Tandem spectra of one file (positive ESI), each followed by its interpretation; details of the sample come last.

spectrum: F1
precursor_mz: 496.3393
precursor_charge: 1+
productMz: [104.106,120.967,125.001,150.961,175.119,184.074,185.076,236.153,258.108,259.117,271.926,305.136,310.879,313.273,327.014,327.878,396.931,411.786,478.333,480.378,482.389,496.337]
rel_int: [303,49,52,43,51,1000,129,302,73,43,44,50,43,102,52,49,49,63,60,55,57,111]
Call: Composition C24H51NO7P+; not identified further. Class: Glycerophospholipids. Eluted at 377 s.

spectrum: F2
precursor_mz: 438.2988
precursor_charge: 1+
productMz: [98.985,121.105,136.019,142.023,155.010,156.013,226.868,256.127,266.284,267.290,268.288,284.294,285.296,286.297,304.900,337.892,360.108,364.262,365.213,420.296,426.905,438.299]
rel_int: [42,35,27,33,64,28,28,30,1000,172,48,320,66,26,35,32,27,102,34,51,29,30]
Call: Ion C21H45NO6P+, likely [M+H]+ of C21H44NO6P; structure open. Class: Glycerophospholipids. Eluted at 384 s.

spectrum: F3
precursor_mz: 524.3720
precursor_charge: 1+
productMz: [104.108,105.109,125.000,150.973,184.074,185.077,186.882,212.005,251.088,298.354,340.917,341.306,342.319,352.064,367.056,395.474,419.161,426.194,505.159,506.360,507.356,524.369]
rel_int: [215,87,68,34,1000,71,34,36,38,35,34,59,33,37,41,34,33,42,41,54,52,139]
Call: Composition C26H55NO7P+; not identified further. Class: Glycerophospholipids. Eluted at 410 s.

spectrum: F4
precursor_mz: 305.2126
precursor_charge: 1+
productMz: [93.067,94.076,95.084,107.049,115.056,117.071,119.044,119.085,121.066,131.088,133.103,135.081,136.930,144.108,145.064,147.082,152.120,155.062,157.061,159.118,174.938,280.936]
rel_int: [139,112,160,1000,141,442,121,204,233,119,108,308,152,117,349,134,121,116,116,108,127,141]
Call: Composition C19H29O3+; not identified further. Eluted at 417 s.

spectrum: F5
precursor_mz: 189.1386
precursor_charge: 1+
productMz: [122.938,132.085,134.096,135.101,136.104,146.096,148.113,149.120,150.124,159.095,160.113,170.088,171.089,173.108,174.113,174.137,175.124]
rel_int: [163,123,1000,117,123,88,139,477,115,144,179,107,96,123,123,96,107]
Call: Composition C12H17N2+; not identified further. Eluted at 776 s.

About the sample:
Organism or sample type: Acropora yongei
MS platform: maXis
Preparation in this study: Coral tissue extracted in 70% methanol, amitriptyline standard added, methanol blanks on 96-well plates; UPLC C18 with maXis Q-TOF, positive ESI, data-dependent MS/MS.
Material: coral tissue extract
Extract: 70% methanol
Method: C18 UPLC, positive ESI, maXis Q-TOF
Data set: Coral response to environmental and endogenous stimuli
Tags: coral, bleaching, growth, ontogeny
